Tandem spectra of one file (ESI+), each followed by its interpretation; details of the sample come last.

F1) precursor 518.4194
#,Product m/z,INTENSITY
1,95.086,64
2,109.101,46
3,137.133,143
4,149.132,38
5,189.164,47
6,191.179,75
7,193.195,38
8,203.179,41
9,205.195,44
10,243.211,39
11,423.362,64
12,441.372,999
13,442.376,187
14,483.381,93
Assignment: Likely formula C32H52O4 ([M+NH4]+, ion C32H56NO4+). Confidence 0.99. Eluted at 897 s.

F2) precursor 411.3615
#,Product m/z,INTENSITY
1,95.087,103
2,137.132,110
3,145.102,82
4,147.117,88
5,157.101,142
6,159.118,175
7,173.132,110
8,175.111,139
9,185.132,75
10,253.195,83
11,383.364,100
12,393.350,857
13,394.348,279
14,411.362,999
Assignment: The ion is C29H47O+. Class: Steroids and steroid derivatives. Confidence 1.00. Eluted at 897 s.

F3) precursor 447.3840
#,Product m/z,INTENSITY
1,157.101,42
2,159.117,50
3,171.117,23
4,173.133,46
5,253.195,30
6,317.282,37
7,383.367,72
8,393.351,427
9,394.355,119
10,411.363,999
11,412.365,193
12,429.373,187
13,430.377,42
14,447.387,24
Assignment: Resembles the [M+H]+ spectrum of cholestan-6-oxo-3,5-diol (LMST01010126) (CC(C)CCCC(C)C1CCC2C3CC(=O)C4(O)CC(O)CCC4(C)C3CCC12C, m/z 419.3520); the precursor differs by +C2H4. (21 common, 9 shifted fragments) Ion C29H51O3+, neutral C29H50O3. The link is tentative. Eluted at 899 s.

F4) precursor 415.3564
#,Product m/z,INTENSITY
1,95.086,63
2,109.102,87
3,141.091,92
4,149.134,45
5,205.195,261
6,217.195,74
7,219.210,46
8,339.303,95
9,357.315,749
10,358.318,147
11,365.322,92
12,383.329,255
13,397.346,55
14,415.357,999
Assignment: The ion is C28H47O2+. Confidence 0.99. Eluted at 902 s.

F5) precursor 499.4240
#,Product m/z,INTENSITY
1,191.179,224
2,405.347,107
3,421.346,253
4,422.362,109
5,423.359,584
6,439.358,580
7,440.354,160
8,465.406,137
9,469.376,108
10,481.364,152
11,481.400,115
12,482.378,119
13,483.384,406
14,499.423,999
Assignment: The ion is C32H55N2O2+. This ion alone may not settle the call. Confidence 0.97. Eluted at 903 s.

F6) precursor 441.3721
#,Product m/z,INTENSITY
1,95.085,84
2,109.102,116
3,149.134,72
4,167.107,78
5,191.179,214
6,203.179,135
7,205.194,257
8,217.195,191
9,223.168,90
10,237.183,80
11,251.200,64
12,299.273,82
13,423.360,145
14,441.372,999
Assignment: The ion is C30H49O2+. Confidence 1.00. Eluted at 904 s.

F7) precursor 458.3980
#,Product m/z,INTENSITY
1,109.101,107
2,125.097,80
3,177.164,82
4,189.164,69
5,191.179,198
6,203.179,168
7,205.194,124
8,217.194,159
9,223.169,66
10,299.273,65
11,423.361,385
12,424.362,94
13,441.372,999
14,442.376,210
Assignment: The ion is C30H52NO2+. Confidence 1.00. Eluted at 904 s.

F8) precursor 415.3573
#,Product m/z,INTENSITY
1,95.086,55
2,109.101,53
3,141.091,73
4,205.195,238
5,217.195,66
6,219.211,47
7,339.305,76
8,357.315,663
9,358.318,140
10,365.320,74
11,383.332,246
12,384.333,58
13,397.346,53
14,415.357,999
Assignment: The ion is C28H47O2+. Confidence 0.99. Eluted at 905 s.

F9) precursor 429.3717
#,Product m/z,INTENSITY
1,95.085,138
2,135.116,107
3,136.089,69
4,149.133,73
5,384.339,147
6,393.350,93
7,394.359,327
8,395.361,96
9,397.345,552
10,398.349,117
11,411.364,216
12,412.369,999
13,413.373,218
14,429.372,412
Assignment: Likely formula C29H48O2 ([M+H]+, ion C29H49O2+). Class: Steroids and steroid derivatives. Confidence 0.97. Eluted at 907 s.
Candidates for C29H48O2 [M+H]+, with the chance of each: 0.09 1alpha-Hydroxyvitamin D5, C=C1C(=CC=C2CCCC3(C)C2CCC3C(C)CCC(CC)C(C)C)CC(O)CC1O; 0.04 6alpha-hydroxystigmast-4-en-3-one, CCC(CCC(C)C1CCC2C3CC(O)C4=CC(=O)CCC4(C)C3CCC12C)C(C)C; 0.87 not listed

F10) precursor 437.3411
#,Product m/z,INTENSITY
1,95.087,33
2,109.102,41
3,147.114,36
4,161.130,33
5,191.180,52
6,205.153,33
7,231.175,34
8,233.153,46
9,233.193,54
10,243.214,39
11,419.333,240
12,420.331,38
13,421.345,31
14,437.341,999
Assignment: The ion is C28H46NaO2+. This ion alone may not settle the call. Confidence 0.91. Eluted at 907 s.

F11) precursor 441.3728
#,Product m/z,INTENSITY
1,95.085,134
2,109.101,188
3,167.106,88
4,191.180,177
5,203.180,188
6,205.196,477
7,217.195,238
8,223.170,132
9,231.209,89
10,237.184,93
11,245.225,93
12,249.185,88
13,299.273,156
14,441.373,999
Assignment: The ion is C30H49O2+. Confidence 1.00. Eluted at 908 s.

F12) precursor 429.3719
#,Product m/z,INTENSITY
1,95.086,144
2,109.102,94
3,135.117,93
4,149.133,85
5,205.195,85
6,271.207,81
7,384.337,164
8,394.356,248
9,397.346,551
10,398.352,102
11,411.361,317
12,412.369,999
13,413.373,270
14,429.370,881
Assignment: Likely formula C29H48O2 ([M+H]+, ion C29H49O2+). Class: Steroids and steroid derivatives. Confidence 0.96. Eluted at 908 s.
Candidates for C29H48O2 [M+H]+, with the chance of each: 0.09 1alpha-Hydroxyvitamin D5, C=C1C(=CC=C2CCCC3(C)C2CCC3C(C)CCC(CC)C(C)C)CC(O)CC1O; 0.04 6alpha-hydroxystigmast-4-en-3-one, CCC(CCC(C)C1CCC2C3CC(O)C4=CC(=O)CCC4(C)C3CCC12C)C(C)C; 0.87 not listed

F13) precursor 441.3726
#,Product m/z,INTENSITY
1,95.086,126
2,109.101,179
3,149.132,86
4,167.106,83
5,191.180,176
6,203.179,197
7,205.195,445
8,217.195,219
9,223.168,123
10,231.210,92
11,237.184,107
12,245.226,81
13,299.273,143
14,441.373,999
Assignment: The ion is C30H49O2+. Confidence 1.00. Eluted at 909 s.

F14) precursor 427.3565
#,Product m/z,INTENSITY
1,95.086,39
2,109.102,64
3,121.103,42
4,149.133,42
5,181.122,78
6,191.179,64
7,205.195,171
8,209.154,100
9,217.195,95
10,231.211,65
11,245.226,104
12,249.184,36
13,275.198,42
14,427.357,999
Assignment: The ion is C29H47O2+. Confidence 1.00. Eluted at 909 s.

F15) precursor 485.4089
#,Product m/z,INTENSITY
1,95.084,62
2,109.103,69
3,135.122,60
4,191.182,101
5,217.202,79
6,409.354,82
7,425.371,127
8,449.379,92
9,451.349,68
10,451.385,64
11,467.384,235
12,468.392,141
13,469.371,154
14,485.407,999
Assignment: Unassigned. Eluted at 909 s.

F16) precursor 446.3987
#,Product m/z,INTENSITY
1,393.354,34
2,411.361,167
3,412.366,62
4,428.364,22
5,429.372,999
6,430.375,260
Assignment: The ion is C29H52NO2+. Confidence 1.00. Eluted at 910 s.

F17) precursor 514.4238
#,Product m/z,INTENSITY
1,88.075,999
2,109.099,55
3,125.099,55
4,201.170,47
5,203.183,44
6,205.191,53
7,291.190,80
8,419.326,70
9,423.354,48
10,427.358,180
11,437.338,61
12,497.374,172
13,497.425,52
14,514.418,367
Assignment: Unassigned. Eluted at 911 s.

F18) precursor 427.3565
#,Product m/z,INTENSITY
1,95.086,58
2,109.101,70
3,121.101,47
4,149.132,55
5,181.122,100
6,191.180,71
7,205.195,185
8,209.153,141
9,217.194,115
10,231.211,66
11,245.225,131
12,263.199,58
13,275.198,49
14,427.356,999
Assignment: The ion is C29H47O2+. Confidence 1.00. Eluted at 911 s.

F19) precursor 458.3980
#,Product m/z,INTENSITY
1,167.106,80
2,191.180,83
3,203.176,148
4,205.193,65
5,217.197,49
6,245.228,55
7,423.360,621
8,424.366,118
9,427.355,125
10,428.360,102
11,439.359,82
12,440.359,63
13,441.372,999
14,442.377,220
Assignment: Likely formula C30H48O2 ([M+NH4]+, ion C30H52NO2+). Confidence 0.95. Eluted at 912 s.

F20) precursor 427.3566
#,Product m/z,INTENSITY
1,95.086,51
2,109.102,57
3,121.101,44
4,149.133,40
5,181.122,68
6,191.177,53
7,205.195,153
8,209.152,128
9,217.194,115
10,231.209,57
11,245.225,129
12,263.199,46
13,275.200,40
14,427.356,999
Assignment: The ion is C29H47O2+. Confidence 1.00. Eluted at 913 s.

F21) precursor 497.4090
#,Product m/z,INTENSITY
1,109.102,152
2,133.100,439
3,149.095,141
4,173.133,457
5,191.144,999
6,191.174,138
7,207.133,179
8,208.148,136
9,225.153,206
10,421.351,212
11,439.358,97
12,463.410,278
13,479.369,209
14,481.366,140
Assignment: The ion is C32H53N2O2+. This ion alone may not settle the call. Confidence 0.95. Eluted at 913 s.

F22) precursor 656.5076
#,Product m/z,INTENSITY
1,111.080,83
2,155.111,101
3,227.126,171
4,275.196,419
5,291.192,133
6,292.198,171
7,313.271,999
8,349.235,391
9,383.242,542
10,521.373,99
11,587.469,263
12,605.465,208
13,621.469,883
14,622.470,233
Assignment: The ion is C37H70NO8+. Confidence 0.91. Eluted at 914 s.

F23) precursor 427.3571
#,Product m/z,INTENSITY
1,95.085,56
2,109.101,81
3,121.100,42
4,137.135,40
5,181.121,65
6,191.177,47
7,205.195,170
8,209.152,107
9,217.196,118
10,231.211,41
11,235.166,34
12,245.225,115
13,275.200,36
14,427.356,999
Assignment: The ion is C29H47O2+. Confidence 1.00. Eluted at 914 s.

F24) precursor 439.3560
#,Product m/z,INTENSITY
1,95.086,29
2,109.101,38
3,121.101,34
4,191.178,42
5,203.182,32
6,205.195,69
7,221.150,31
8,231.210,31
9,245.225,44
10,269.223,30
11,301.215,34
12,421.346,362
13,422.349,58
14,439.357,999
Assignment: The ion is C30H47O2+. Class: Prenol lipids. Confidence 1.00. Eluted at 914 s.

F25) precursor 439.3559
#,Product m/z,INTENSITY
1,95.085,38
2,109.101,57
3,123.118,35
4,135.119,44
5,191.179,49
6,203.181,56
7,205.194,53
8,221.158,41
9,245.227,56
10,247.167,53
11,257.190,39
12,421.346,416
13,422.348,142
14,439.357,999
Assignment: The ion is C30H47O2+. Class: Prenol lipids. Confidence 1.00. Eluted at 915 s.

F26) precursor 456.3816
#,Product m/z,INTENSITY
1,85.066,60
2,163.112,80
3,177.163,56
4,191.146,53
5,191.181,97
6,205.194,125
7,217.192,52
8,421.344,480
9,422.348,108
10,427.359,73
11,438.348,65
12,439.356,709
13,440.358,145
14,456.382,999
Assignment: Likely formula C30H46O2 ([M+NH4]+, ion C30H50NO2+). Confidence 0.91. Eluted at 916 s.

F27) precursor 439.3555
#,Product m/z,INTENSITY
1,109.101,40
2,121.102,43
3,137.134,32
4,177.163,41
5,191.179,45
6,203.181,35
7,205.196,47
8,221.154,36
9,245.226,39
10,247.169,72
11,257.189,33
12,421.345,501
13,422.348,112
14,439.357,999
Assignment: The ion is C30H47O2+. Class: Prenol lipids. Confidence 1.00. Eluted at 916 s.

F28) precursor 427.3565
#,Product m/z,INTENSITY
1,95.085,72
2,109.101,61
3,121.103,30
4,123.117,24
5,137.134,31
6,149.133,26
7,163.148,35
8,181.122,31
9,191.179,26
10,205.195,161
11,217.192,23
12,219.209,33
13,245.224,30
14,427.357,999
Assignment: The ion is C29H47O2+. Confidence 1.00. Eluted at 917 s.

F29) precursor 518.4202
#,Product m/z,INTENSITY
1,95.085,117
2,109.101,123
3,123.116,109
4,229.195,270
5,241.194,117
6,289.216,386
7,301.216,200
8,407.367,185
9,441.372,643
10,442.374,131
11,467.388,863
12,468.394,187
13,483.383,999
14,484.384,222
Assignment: Likely formula C32H52O4 ([M+NH4]+, ion C32H56NO4+). Confidence 0.90. Eluted at 919 s.

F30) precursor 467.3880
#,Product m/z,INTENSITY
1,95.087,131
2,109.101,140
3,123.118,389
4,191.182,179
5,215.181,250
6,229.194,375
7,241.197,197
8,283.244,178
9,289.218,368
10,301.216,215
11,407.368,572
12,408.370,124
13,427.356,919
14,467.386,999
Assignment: The ion is C32H51O2+. Confidence 0.98. Eluted at 919 s.

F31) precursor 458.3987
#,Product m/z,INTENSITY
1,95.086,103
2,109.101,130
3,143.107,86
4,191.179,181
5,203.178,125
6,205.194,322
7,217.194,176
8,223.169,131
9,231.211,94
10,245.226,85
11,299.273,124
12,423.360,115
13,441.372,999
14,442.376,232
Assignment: The ion is C30H52NO2+. Confidence 0.99. Eluted at 920 s.

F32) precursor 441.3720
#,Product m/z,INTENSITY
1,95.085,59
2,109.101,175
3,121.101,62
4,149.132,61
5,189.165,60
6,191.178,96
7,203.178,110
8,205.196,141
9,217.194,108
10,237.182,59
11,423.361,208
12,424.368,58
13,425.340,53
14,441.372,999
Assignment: The ion is C30H49O2+. Confidence 1.00. Eluted at 924 s.

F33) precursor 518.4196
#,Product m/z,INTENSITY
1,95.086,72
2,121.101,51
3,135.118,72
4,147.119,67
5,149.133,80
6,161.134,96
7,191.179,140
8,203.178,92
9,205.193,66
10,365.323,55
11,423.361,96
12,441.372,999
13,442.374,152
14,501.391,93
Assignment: The ion is C32H56NO4+. Class: Prenol lipids. Confidence 1.00. Eluted at 926 s.

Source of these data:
Sample origin: Euphorbia fiherenensis
MS platform: Maxis II q-TOF
Preparation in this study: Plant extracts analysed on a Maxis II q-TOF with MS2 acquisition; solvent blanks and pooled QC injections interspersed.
Project: Various plant parts
Repository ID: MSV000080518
